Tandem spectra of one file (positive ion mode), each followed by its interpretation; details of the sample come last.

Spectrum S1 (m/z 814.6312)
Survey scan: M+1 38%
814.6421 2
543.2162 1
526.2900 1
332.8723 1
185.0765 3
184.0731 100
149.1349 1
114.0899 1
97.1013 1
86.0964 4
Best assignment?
PC 38:2, C46H88NO8P, [M+H]+; phosphatidylcholine by its class-specific fragments. tR 16.2 min. Collision energy 30.

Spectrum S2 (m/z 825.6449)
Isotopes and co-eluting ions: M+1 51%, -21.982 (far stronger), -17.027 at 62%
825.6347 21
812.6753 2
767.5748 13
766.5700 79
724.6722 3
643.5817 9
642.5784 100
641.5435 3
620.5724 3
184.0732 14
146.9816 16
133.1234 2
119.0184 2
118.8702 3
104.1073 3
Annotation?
Peaks explained: 766.5700 C42H82NNaO7P+, 642.5784 C40H77NNaO3+. Lipid SM 40:1;O3 (C45H91N2O7P, [M+Na]+); chains and positions are not fixed. tR 16.2 min. Collision energy 30.

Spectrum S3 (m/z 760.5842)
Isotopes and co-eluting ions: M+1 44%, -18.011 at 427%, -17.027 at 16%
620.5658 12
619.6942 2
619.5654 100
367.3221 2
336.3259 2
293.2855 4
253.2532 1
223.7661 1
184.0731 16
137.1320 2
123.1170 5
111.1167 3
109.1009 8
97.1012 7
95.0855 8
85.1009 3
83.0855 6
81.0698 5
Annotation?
Fragments: 619.5654 C40H75O4+, 184.0731 C5H15NO4P+, 109.1009 C8H13+, 97.1012 C7H13+, 95.0855 C7H11+, 83.0855 C6H11+. Ion formula C42H83NO8P+; adduct and structure open. Class: Glycerophospholipids. tR 16.2 min. Collision energy 30.

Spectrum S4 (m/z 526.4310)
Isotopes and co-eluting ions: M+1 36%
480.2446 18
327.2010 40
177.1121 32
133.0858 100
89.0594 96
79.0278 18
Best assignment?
Likely formula C27H56O8 ([M+NH4]+, ion C27H60NO8+). tR 16.2 min. Collision energy 30.
Chance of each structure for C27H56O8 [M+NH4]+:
CCCCCCCCCCCCCOCCOCCOCCOCCOCCOCCOCCO 19%
CCCCCCCCCCCC(C)OCCOCCOCCOCCOCCOCCOCCO (in silico) 10%
not listed 71%

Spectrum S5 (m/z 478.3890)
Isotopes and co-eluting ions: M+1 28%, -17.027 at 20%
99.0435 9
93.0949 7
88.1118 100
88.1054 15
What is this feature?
Fragments: 99.0435 C5H7O2+, 88.1118 C5H14N+. Ion formula C29H52NO4+; adduct and structure open. Class: Steroids and steroid derivatives. tR 16.2 min. Collision energy 30.

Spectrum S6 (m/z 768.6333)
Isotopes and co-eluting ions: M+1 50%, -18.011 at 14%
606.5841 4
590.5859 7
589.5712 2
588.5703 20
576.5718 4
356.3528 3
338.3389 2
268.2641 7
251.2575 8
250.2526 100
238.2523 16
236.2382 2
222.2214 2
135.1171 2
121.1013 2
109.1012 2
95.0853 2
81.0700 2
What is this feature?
Peaks explained: 590.5859 C39H76NO2+, 588.5703 C39H74NO2+, 250.2526 C17H32N+, 238.2523 C16H32N+. Likely formula C45H85NO8 ([M+H]+, ion C45H86NO8+). tR 16.2 min. Collision energy 30.

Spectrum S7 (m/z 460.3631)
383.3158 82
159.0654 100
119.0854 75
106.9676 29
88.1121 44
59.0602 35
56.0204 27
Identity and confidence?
Assigned ions: 383.3158 C23H43O4+, 159.0654 C7H11O4+, 119.0854 C9H11+. Ion formula C25H50NO6+; adduct and structure open. tR 16.2 min. Collision energy 30.

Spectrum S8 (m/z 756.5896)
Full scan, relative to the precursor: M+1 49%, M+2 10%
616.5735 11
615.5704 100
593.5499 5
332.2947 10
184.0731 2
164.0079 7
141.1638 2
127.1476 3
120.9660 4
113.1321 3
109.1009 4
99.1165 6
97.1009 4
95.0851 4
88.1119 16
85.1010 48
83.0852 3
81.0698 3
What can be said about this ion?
Fragments: 615.5704 C41H75O3+, 593.5499 C38H73O4+, 332.2947 C22H38NO+, 99.1165 C7H15+, 88.1119 C5H14N+, 85.1010 C6H13+. Likely formula C43H82NO7P ([M+H]+, ion C43H83NO7P+). tR 16.2 min. Collision energy 30.

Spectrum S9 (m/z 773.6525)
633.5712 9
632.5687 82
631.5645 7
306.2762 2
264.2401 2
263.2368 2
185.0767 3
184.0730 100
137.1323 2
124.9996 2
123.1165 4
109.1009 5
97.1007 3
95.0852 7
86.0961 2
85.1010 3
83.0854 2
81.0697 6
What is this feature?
Peaks explained: 184.0730 C5H15NO4P+, 109.1009 C8H13+, 95.0852 C7H11+, 81.0697 C6H9+. Lipid SM 39:1;O2 (C44H89N2O6P, [M+H]+); chains and positions are not fixed. tR 16.2 min. Collision energy 30.

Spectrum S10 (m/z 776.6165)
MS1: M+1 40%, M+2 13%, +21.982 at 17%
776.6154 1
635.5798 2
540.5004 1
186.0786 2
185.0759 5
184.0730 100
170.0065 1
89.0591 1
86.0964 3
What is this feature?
phosphatidylcholine; PC 35:0; C43H86NO8P; [M+H]+. tR 16.2 min. Collision energy 30.

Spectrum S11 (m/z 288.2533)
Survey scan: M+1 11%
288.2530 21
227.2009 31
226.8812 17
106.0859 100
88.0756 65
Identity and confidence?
Main product ions: 106.0859 C4H12NO2+, 88.0756 C4H10NO+. Lauryl diethanolamide, CCCCCCCCCCCC(=O)N(CCO)CCO or a close isomer (C16H33NO3, [M+H]+). tR 16.2 min. Collision energy 30.
Chance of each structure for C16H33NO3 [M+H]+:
Lauryl diethanolamide, CCCCCCCCCCCC(=O)N(CCO)CCO 16%
not listed 84%

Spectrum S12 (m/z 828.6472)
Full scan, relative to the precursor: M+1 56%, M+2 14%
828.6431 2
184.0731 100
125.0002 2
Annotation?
Ion formula probably C47H91NO8P+. tR 16.2 min. Collision energy 30.

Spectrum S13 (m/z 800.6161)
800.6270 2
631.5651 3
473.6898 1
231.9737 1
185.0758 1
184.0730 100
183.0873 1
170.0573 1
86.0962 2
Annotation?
Likely formula C45H86NO8P ([M+H]+, ion C45H87NO8P+). tR 16.2 min. Collision energy 30.

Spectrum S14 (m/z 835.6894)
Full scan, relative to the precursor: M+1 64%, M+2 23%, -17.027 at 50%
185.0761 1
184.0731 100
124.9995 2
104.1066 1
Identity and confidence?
Ion formula C46H96N2O8P+; adduct and structure open. tR 16.3 min. Collision energy 30.

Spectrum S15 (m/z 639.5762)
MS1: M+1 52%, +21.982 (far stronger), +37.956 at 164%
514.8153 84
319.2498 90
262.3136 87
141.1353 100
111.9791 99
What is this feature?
No confident match or formula. tR 16.3 min. Collision energy 30.

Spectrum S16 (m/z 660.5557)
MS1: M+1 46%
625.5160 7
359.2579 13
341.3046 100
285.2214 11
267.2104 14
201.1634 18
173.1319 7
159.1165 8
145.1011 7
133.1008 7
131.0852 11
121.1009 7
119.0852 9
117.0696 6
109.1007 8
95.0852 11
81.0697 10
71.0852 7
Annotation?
Fragment formulas: 359.2579 C23H35O3+, 341.3046 C21H41O3+, 267.2104 C20H27+, 201.1634 C15H21+. Level 3: DG 18:0_20:5 | C41H70O5 | [M+NH4]+. Chain lengths come from the fragments; sn-positions and double-bond positions are open. tR 16.3 min. Collision energy 30.

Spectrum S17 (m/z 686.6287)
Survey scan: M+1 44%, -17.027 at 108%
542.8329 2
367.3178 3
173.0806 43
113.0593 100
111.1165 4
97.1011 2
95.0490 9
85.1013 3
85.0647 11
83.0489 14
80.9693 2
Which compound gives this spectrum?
Ion formula probably C41H84NO6+. This ion alone may not settle the call. tR 16.3 min. Collision energy 30.

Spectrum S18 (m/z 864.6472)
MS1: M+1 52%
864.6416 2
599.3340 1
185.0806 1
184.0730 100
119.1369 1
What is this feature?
Likely formula C50H90NO8P ([M+H]+, ion C50H91NO8P+). Class: Glycerophospholipids. tR 16.3 min. Collision energy 30.

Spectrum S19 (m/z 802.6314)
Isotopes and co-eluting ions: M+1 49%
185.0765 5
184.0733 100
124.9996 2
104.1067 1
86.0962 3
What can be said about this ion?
Fragments are those of a phosphatidylcholine. Mass fits PC 37:1, C45H88NO8P, as [M+H]+. Only the total of carbons and double bonds is known. tR 16.3 min. Collision energy 30.

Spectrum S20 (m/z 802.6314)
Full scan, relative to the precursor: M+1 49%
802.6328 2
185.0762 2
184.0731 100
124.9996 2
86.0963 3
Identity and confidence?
Lipid PC 37:1 (C45H88NO8P, [M+H]+); chains and positions are not fixed. tR 16.3 min. Collision energy 30.

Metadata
Organism: Caenorhabditis elegans
Mass spectrometer: Thermo Orbitrap ID-X Tribrid
Study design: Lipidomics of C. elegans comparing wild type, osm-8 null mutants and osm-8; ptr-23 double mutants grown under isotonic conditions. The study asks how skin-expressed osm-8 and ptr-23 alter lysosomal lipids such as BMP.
Time: day 1 adult
Method: positive mode lipidomics, C18
Material: whole worms (day 1 adults)
Medium: NGM plates with OP50, 51 mM NaCl
Genotype: wild type
Dataset: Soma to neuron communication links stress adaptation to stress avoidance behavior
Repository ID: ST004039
